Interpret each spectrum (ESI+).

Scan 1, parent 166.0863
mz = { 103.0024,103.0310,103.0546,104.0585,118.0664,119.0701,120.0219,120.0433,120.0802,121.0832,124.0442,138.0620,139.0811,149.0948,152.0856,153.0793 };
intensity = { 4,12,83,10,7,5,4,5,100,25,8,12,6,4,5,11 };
ion = ["","","C8H7+","","C8H8N+","","","C7H6NO+","C8H10N+","","","","","","",""]
Which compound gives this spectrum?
Likely formula C9H11NO2 ([M+H]+, ion C9H12NO2+). Retention time: 2.6 min.
Structure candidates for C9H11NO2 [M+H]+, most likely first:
Phenylalanine, NC(Cc1ccccc1)C(=O)O 0.23
none of these 0.77

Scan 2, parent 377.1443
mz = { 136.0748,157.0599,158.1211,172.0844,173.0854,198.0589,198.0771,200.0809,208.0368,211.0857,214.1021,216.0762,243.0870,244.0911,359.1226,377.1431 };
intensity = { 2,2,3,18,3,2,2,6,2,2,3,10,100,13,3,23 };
ion = ["","","","","","","","C11H10N3O+","","","","C11H10N3O2+","","","","C17H21N4O6+ (precursor)"]
Best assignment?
[M+H]+ of C17H20N4O6: Riboflavin, Cc1cc2nc3c(=O)[nH]c(=O)nc-3n(CC(O)C(O)C(O)CO)c2cc1C. Class: Pteridines and derivatives. Retention time: 2.7 min.
Structure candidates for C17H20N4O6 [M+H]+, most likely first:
Riboflavin, Cc1cc2nc3c(=O)[nH]c(=O)nc-3n(CC(O)C(O)C(O)CO)c2cc1C 0.91
none of these 0.09

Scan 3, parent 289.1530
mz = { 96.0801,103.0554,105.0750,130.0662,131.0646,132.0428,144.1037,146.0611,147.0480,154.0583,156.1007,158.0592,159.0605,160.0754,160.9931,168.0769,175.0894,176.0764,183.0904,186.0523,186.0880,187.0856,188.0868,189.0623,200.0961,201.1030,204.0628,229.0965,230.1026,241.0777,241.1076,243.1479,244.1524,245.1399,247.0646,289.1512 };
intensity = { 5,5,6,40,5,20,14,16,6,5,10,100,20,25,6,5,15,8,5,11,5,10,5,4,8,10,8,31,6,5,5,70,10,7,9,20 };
ion = ["C6H10N+","C8H7+","","C9H8N+","","C8H6NO+","","C9H8NO+","","","C8H14NO2+","C10H8NO+","","C10H10NO+","","","","","C12H11N2+","","","C11H11N2O+","","","","C12H13N2O+","","C13H13N2O2+","","","","C15H19N2O+","","","","C16H21N2O3+ (precursor)"]
Annotation?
Likely formula C16H20N2O3 ([M+H]+, ion C16H21N2O3+). Class: Carboxylic acids and derivatives. Retention time: 2.9 min.
Structure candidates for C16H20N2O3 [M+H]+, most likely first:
CC(C)CC1NC(C(=O)O)CC12C(=O)Nc1ccccc12 (in silico) 0.18
none of these 0.82

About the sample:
Source given for the study: animalia
Acquired on: maXis
Preparation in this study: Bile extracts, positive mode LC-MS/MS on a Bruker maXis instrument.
Method: positive mode LC-MS/MS, maXis
Material: bile
Project: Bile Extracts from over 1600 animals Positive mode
Keywords: Bile Acids, Animals, Bile Salts
